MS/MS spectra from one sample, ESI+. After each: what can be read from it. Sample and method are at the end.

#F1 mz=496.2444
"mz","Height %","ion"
"70.065","14.18","C4H8N+"
"72.081","19.26","C4H10N+"
"84.081","8.57","C5H10N+"
"86.097","16.64","C5H12N+"
"93.070","5.78","C7H9+"
"112.112","11.54","C7H14N+"
"116.071","6.21","C5H10NO2+"
"120.081","11.46","C8H10N+"
"121.065","14.65","C8H9O+"
"147.044","9.92","C9H7O2+"
"149.060","22.30","C9H9O2+"
"175.039","23.41","C10H7O3+"
"191.035","8.53","C10H7O4+"
"232.097","8.83","C13H14NO3+"
"268.073","8.23","C16H12O4+•"
"325.107","17.19","C19H17O5+"
"351.087","13.61","C20H15O6+"
"407.160","5.93","C23H23N2O5+"
"408.144","51.17","C23H22NO6+"
"409.148","15.27",""
"425.171","6.98","C23H25N2O6+"
"496.245","100.00","C27H34N3O6+ precursor"
Annotation: Ion C27H34N3O6+, likely [M+H]+ of C27H33N3O6; structure open. Estimated probability 0.97. RT 164 s.
Ranked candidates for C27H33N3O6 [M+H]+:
- 7% COc1ccc2cc1Oc1cc(cc(OC)c1O)C=CC(=O)NCCCCNCCCNC(=O)C=C2
- 5% COc1cc2ccc1Oc1cc(cc(OC)c1O)C=CC(=O)NCCCCNCCCNC(=O)C=C2 (in silico)
- 4% COc1c2ccc(c1OC)Oc1cc(ccc1O)C=CC(=O)NCCCNCCCCNC(=O)C=C2
- 84% none of these

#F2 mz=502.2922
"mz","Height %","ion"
"70.065","23.55","C4H8N+"
"72.081","45.21","C4H10N+"
"84.044","5.23","C4H6NO+"
"84.081","13.10","C5H10N+"
"86.097","44.12","C5H12N+"
"89.060","22.23",""
"100.076","5.85","C5H10NO+"
"102.055","4.29","C4H8NO2+"
"110.072","5.10","C5H8N3+"
"116.071","6.98","C5H10NO2+"
"120.081","9.68","C8H10N+"
"129.103","7.65","C6H13N2O+"
"133.086","13.64",""
"137.060","31.76","C8H9O2+"
"179.071","10.13","C10H11O3+"
"197.129","4.98","C10H17N2O2+"
"235.144","10.80","C13H19N2O2+"
"236.128","100.00","C13H18NO3+"
"237.132","14.23",""
"250.144","6.22","C14H20NO3+"
"307.202","4.44","C17H27N2O3+"
"502.292","24.67","C27H40N3O6+ precursor"
Annotation: Ion C27H40N3O6+, likely [M+H]+ of C27H39N3O6; structure open. Likely class: Phenols. Estimated probability 0.95. RT 162 s.
Ranked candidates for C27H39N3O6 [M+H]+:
- 7% COc1cc(CCC(=O)NCCCCNCCCNC(=O)CCc2ccc(O)c(OC)c2)ccc1O (in silico)
- 3% COc1cc(CCC(=O)NCCCN(CCCCN)C(=O)CCc2ccc(O)c(OC)c2)ccc1O (in silico)
- 90% none of these

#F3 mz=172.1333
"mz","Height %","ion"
"55.018","3.62","C3H3O+"
"72.081","4.87",""
"86.097","9.99",""
"93.070","3.82","C7H9+"
"95.086","5.98","C7H11+"
"100.112","42.65",""
"101.116","4.43",""
"109.101","6.38","C8H13+"
"113.107","5.64",""
"119.086","8.88","C9H11+"
"128.144","5.26",""
"130.967","5.74",""
"137.097","36.62","C9H13O+"
"138.100","3.41",""
"142.147","15.08",""
"146.060","4.39",""
"148.977","7.54",""
"150.014","3.16",""
"154.123","100.00","C9H16NO+"
"155.107","5.98","C9H15O2+"
"155.126","9.45",""
"172.133","60.35","C9H18NO2+ precursor"
Annotation: [M+H]+ of C9H17NO2. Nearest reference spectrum gabapentin, C(N)C1(CC(=O)O)CCCCC1; the fit is partial, so an isomer is as likely. Belongs to Organic acids and derivatives / Carboxylic acids and derivatives. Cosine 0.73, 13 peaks. RT 154 s.

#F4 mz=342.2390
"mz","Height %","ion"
"69.070","3.21",""
"70.065","78.71","C4H8N+"
"72.081","6.67","C4H10N+"
"81.034","3.44",""
"84.081","12.17","C5H10N+"
"86.097","47.31","C5H12N+"
"98.060","3.77","C5H8NO+"
"116.071","10.67","C5H10NO2+"
"130.087","8.53",""
"159.044","6.13",""
"163.039","4.23",""
"166.086","4.50",""
"180.102","5.91",""
"183.150","11.82","C10H19N2O+"
"184.097","5.63",""
"199.181","8.06",""
"205.050","3.20",""
"211.144","12.46","C11H19N2O2+"
"227.175","3.31",""
"229.155","100.00","C11H21N2O3+"
"230.158","12.14",""
"342.239","10.42","C17H32N3O4+ precursor"
Annotation: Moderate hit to diprotin A, CCC(C)C(N)C(=O)N1CCCC1C(=O)NC(C(=O)O)C(C)CC; C17H31N3O4 as [M+H]+. The formula is firmer than the structure. Belongs to Organic acids and derivatives > Carboxylic acids and derivatives. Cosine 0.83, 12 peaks. RT 152 s.

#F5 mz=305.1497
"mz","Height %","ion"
"70.065","2.57",""
"84.081","1.94",""
"86.097","2.14",""
"100.076","1.57",""
"111.044","1.02",""
"128.071","1.06",""
"131.049","2.67",""
"138.092","2.29",""
"154.087","2.15",""
"160.076","100.00","C10H10NO+"
"161.079","11.69",""
"180.102","1.96",""
"181.106","1.01",""
"269.128","3.92",""
"270.113","1.28",""
"287.139","25.42","C16H19N2O3+"
"288.123","1.24",""
"288.142","4.80",""
"305.149","3.66","C16H21N2O4+ precursor"
Annotation: Ion C16H21N2O4+, likely [M+H]+ of C16H20N2O4; structure open. Likely class: Indoles and derivatives. Estimated probability 1.00. RT 156 s.
Ranked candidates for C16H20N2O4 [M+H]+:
- 20% O=C(O)CCCCC(=O)NCCc1c[nH]c2ccc(O)cc12 (in silico)
- 80% none of these

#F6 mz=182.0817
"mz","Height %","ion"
"72.937","4.14",""
"81.070","2.18",""
"83.086","1.94",""
"90.948","2.56",""
"93.070","2.46",""
"95.049","1.88",""
"95.086","1.78",""
"113.964","48.19",""
"119.086","3.04",""
"121.101","9.17",""
"123.081","2.34",""
"131.975","15.70",""
"136.076","80.91","C8H10NO+"
"137.079","6.05",""
"138.092","1.80",""
"140.071","1.98",""
"141.959","10.63",""
"159.969","8.11",""
"164.071","100.00","C9H10NO2+"
"165.074","10.23",""
"165.091","1.37",""
"182.082","5.58","C9H12NO3+ precursor"
Annotation: Composition C9H12NO3+; not identified further. Possibly formed in the source. Estimated probability 0.99. RT 162 s.

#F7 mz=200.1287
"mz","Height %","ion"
"55.055","7.39","C4H7+"
"72.045","5.04","C3H6NO+"
"81.070","2.04",""
"83.086","100.00","C6H11+"
"84.089","5.63",""
"85.040","5.92",""
"86.097","3.16",""
"90.055","47.09","C3H8NO2+"
"95.086","1.97",""
"97.040","2.95",""
"111.081","11.60","C7H11O+"
"112.112","4.18","C7H14N+"
"119.086","4.07","C9H11+"
"128.951","2.52",""
"137.096","4.91","C9H13O+"
"153.102","13.32",""
"154.106","2.24",""
"154.123","2.71",""
"165.091","1.95",""
"172.076","1.91",""
"182.118","21.18","C10H16NO2+"
"200.129","11.03","C10H18NO3+ precursor"
Annotation: Ion formula probably C10H18NO3+. Estimated probability 0.54. RT 161 s.
Ranked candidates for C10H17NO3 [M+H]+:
- 10% 3-(cyclohexanecarbonylamino)propanoic acid, O=C(O)CCNC(=O)C1CCCCC1
- 3% 2-(cyclohexanecarbonylamino)propanoic acid, CC(NC(=O)C1CCCCC1)C(=O)O
- 87% none of these

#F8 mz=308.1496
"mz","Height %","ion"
"81.070","4.91","C6H9+"
"86.097","6.87","C5H12N+"
"96.044","22.20","C5H6NO+"
"100.076","95.46","C5H10NO+"
"101.079","5.44",""
"118.086","4.95","C5H12NO2+"
"123.044","100.00","C7H7O2+"
"124.048","7.27",""
"124.076","7.64","C7H10NO+"
"130.087","4.41","C6H12NO2+"
"138.092","5.70","C8H12NO+"
"145.065","5.31","C10H9O+"
"147.044","4.48","C9H7O2+"
"149.060","8.52","C9H9O2+"
"152.071","4.33","C8H10NO2+"
"163.076","4.50","C10H11O2+"
"164.071","20.85","C9H10NO2+"
"182.082","6.59","C9H12NO3+"
"191.071","32.62","C11H11O3+"
"192.074","4.40",""
"275.092","7.35",""
"308.149","5.69","C16H22NO5+ precursor"
Annotation: Composition C16H22NO5+; not identified further. Estimated probability 0.98. RT 175 s.

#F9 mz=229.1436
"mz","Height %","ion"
"69.070","11.11","C5H9+"
"81.070","4.81","C6H9+"
"86.097","6.05",""
"91.054","8.90","C7H7+"
"93.070","8.29","C7H9+"
"105.070","8.97","C8H9+"
"107.086","5.47","C8H11+"
"109.065","7.38","C7H9O+"
"131.086","7.62","C10H11+"
"133.101","100.00","C10H13+"
"134.105","9.49",""
"137.060","7.28",""
"147.117","24.04","C11H15+"
"151.112","76.86","C10H15O+"
"152.115","9.26",""
"155.070","21.52","C8H11O3+"
"165.128","4.25","C11H17O+"
"175.112","12.10","C12H15O+"
"193.123","41.55","C12H17O2+"
"194.126","5.30",""
"211.133","36.99","C12H19O3+"
"212.137","5.39",""
Annotation: Ion C12H21O4+, likely [M+H]+ of C12H20O4; structure open. Estimated probability 0.94. RT 157 s.
Ranked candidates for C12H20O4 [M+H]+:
- 9% 11-hydroxy-9,10-dihydrojasmonic acid, CC(O)CCCC1C(=O)CCC1CC(=O)O
- 6% 12-hydroxy-9,10-dihydrojasmonic acid, O=C(O)CC1CCC(=O)C1CCCCCO
- 3% CCC(O)CCC1C(=O)CCC1CC(=O)O (in silico)
- 82% none of these

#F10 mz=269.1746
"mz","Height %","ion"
"81.070","10.80","C6H9+"
"84.081","8.09",""
"93.070","8.72","C7H9+"
"95.086","12.35","C7H11+"
"107.086","9.71","C8H11+"
"109.101","8.45","C8H13+"
"133.101","13.20","C10H13+"
"135.081","13.32","C9H11O+"
"145.029","5.90",""
"147.117","5.85","C11H15+"
"173.133","6.71","C13H17+"
"177.055","13.02",""
"179.107","25.49","C11H15O2+"
"180.102","9.56",""
"193.123","8.68","C12H17O2+"
"197.118","27.00","C11H17O3+"
"205.159","6.76","C14H21O+"
"233.154","12.52","C15H21O2+"
"247.112","8.54",""
"251.164","7.76","C15H23O3+"
"265.123","8.31",""
"269.175","100.00","C15H25O4+ precursor"
Annotation: Ion C15H25O4+; neutral C15H24O4, RDBE 4; structure open. RT 155 s.

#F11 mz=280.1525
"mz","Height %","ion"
"69.070","5.87","C5H9+"
"84.081","1.48",""
"86.097","100.00","C5H12N+"
"87.100","10.98",""
"120.081","6.41","C8H10N+"
"121.084","1.17",""
"166.086","6.19","C9H12NO2+"
"183.100","2.03",""
"280.152","32.35","C13H23NNaO4+ precursor"
Annotation: Composition C13H23NNaO4+; not identified further. Likely class: Carboxylic acids and derivatives. This ion alone may not settle the call. Estimated probability 0.90. RT 174 s.

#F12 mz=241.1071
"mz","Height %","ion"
"81.034","15.05","C5H5O+"
"91.054","7.70","C7H7+"
"93.070","11.93","C7H9+"
"107.086","10.80","C8H11+"
"111.055","14.17",""
"117.070","100.00","C9H9+"
"118.073","8.62",""
"119.086","14.26","C9H11+"
"121.065","17.76","C8H9O+"
"131.086","16.03","C10H11+"
"135.081","28.78","C9H11O+"
"149.096","20.57","C10H13O+"
"159.080","15.71","C11H11O+"
"163.075","28.78","C10H11O2+"
"177.091","67.92","C11H13O2+"
"178.095","8.27",""
"181.086","7.92","C10H13O3+"
"187.076","7.29","C12H11O2+"
"195.102","68.41","C11H15O3+"
"196.106","8.57",""
"205.086","33.35","C12H13O3+"
"223.097","23.45","C12H15O4+"
Annotation: Composition C12H17O5+; not identified further. Estimated probability 1.00. RT 152 s.

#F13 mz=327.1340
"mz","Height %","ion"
"70.065","16.21","C4H8N+"
"72.081","8.12","C4H10N+"
"81.034","3.63","C5H5O+"
"84.081","15.17","C5H10N+"
"86.097","18.62","C5H12N+"
"105.034","8.44","C7H5O+"
"110.060","3.95","C6H8NO+"
"116.071","6.82","C5H10NO2+"
"120.081","8.12","C8H10N+"
"123.044","3.49","C7H7O2+"
"124.076","3.92","C7H10NO+"
"129.102","3.69","C6H13N2O+"
"130.065","4.65","C9H8N+"
"130.087","3.34","C6H12NO2+"
"132.102","3.30",""
"133.076","14.78","C8H9N2+"
"136.076","5.04","C8H10NO+"
"195.066","3.19","C10H11O4+"
"281.150","3.85",""
"283.181","7.79",""
"310.108","3.94","C18H16NO4+"
"327.134","100.00","C18H19N2O4+ precursor"
Annotation: Ion formula probably C18H19N2O4+. Estimated probability 0.77. RT 151 s.

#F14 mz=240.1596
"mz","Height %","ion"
"55.055","7.04","C4H7+"
"69.034","1.71",""
"69.070","2.24","C5H9+"
"70.065","38.43","C4H8N+"
"71.069","1.67",""
"81.070","2.05","C6H9+"
"83.086","4.01","C6H11+"
"89.060","2.32",""
"97.101","20.25","C7H13+"
"98.105","1.75",""
"105.070","2.33",""
"107.086","4.46","C8H11+"
"116.071","100.00","C5H10NO2+"
"117.074","5.00",""
"125.096","8.75","C8H13O+"
"177.092","3.15",""
"194.118","3.73",""
"194.154","2.94","C12H20NO+"
"195.102","1.70",""
"205.086","2.03",""
"222.149","1.87",""
"240.160","57.32","C13H22NO3+ precursor"
Annotation: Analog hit: 3-hydroxylauroyl proline | CCCCCCCCCC(O)CC(=O)N1CCCC1C(=O)O | [M+H-H2O]+ | delta -56.0626 | -C4H8. Ion formula C13H22NO3+. The scaffold is a hypothesis. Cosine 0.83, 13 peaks. RT 161 s.

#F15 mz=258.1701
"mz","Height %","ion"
"55.055","4.00","C4H7+"
"69.070","4.57","C5H9+"
"70.065","40.58","C4H8N+"
"81.070","1.96",""
"83.086","2.23",""
"86.097","100.00","C5H12N+"
"87.100","3.28",""
"97.101","7.52","C7H13+"
"107.086","2.01",""
"116.071","97.41","C5H10NO2+"
"117.074","4.94",""
"125.047","1.53",""
"125.096","4.14","C8H13O+"
"134.097","1.46",""
"146.118","34.72","C7H16NO2+"
"194.154","2.54",""
"199.181","2.15",""
"212.129","3.33",""
"212.165","2.64",""
"240.159","33.30","C13H22NO3+"
"241.163","4.12",""
"258.170","13.65","C13H24NO4+ precursor"
Annotation: Composition C13H24NO4+; not identified further. Likely class: Carboxylic acids and derivatives. Estimated probability 1.00. RT 170 s.

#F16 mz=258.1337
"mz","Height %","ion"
"69.070","10.05","C5H9+"
"81.034","9.36","C5H5O+"
"84.081","12.72",""
"86.097","16.56",""
"93.070","8.67","C7H9+"
"117.070","77.29","C9H9+"
"126.055","15.60",""
"135.081","15.10","C9H11O+"
"149.096","12.70","C10H13O+"
"159.080","10.68","C11H11O+"
"163.075","27.32","C10H11O2+"
"172.076","19.29","C11H10NO+"
"177.091","50.73","C11H13O2+"
"194.118","100.00","C11H16NO2+"
"195.102","62.55","C11H15O3+"
"195.121","10.18",""
"205.086","36.16","C12H13O3+"
"212.129","13.18","C11H18NO3+"
"223.097","40.48","C12H15O4+"
"240.123","40.23","C12H18NO4+"
"241.107","30.10","C12H17O5+"
"258.134","20.89","C12H20NO5+ precursor"
Annotation: Composition C12H20NO5+; not identified further. Estimated probability 1.00. RT 152 s.

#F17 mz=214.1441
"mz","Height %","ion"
"69.070","7.56","C5H9+"
"70.065","27.22","C4H8N+"
"72.081","9.63","C4H10N+"
"84.044","6.12","C4H6NO+"
"86.097","11.33","C5H12N+"
"88.076","8.65","C4H10NO+"
"95.086","6.84","C7H11+"
"105.070","6.54","C8H9+"
"107.086","9.03","C8H11+"
"116.071","6.43","C5H10NO2+"
"121.101","6.30","C9H13+"
"124.112","7.12","C8H14N+"
"154.123","39.06","C9H16NO+"
"169.086","6.08","C9H13O3+"
"170.118","11.93","C9H16NO2+"
"177.164","9.34",""
"187.144","6.23",""
"191.050","7.04",""
"196.134","76.27","C11H18NO2+"
"197.081","7.27",""
"209.060","5.91",""
"214.144","100.00","C11H20NO3+ precursor"
Annotation: Composition C11H20NO3+; not identified further. Possibly formed in the source. Estimated probability 0.98. RT 153 s.

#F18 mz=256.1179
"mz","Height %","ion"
"69.070","11.23","C5H9+"
"70.065","30.93","C4H8N+"
"81.070","13.96","C6H9+"
"84.081","12.41","C5H10N+"
"85.065","18.38","C5H9O+"
"86.097","30.83","C5H12N+"
"95.086","12.43","C7H11+"
"97.101","13.73","C7H13+"
"112.076","16.48","C6H10NO+"
"116.071","64.11","C5H10NO2+"
"134.097","36.38","C9H12N+"
"140.071","11.47","C7H10NO2+"
"152.107","28.08","C9H14NO+"
"164.107","24.51","C10H14NO+"
"192.102","37.50","C11H14NO2+"
"198.113","68.80","C10H16NO3+"
"210.113","100.00","C11H16NO3+"
"211.116","11.53",""
"238.107","17.71","C12H16NO4+"
"238.144","14.10",""
"240.160","41.67",""
"256.118","37.62","C12H18NO5+ precursor"
Annotation: Ion C12H18NO5+, likely [M+H]+ of C12H17NO5; structure open. Likely class: Carboxylic acids and derivatives. Estimated probability 0.92. RT 159 s.

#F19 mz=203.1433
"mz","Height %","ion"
"69.070","4.46","C5H9+"
"84.044","4.38",""
"86.097","5.86",""
"91.054","4.35","C7H7+"
"105.070","4.09","C8H9+"
"107.086","4.79","C8H11+"
"119.086","78.56","C9H11+"
"120.081","4.69",""
"120.089","7.17",""
"126.055","5.88",""
"131.086","5.51","C10H11+"
"138.055","6.52",""
"148.076","4.44",""
"157.101","5.59","C12H13+"
"158.118","7.22",""
"159.081","3.40",""
"159.117","100.00","C12H15+"
"160.120","12.14",""
"175.075","8.18",""
"186.092","8.62",""
"188.071","3.82",""
"203.143","14.31","C14H19O+ precursor"
Annotation: Composition C14H19O+; not identified further. Estimated probability 0.98. RT 169 s.

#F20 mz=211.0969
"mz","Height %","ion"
"55.055","18.73","C4H7+"
"69.070","6.90","C5H9+"
"83.049","7.89","C5H7O+"
"97.040","7.56",""
"101.060","15.00","C5H9O2+"
"110.060","46.80",""
"123.044","47.12","C7H7O2+"
"124.076","25.46",""
"133.102","12.13","C10H13+"
"147.081","5.17","C10H11O+"
"149.060","78.76","C9H9O2+"
"150.063","7.06",""
"151.112","6.02",""
"164.107","24.74",""
"165.091","52.25","C10H13O2+"
"166.095","6.91",""
"166.123","7.17",""
"175.076","6.94","C11H11O2+"
"193.087","100.00","C11H13O3+"
"193.123","6.27",""
"194.090","11.91",""
"194.118","14.54",""
Annotation: Ion C11H15O4+, likely [M+H]+ of C11H14O4; structure open. Estimated probability 0.91. RT 166 s.
Ranked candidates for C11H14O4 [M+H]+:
- 42% O=C(O)CCCCc1cc(O)cc(O)c1
- 8% 5-34DiHydroxyPhenylValeric acid, O=C(O)CCCCc1ccc(O)c(O)c1
- 50% none of these

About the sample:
Organism or sample type: Homo sapiens
Mass spectrometer: Q Exactive
Preparation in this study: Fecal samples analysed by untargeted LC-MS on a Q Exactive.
Material: feces
Clinical group: inflammatory bowel disease
Title: IBD Stool Samples Metabolomics
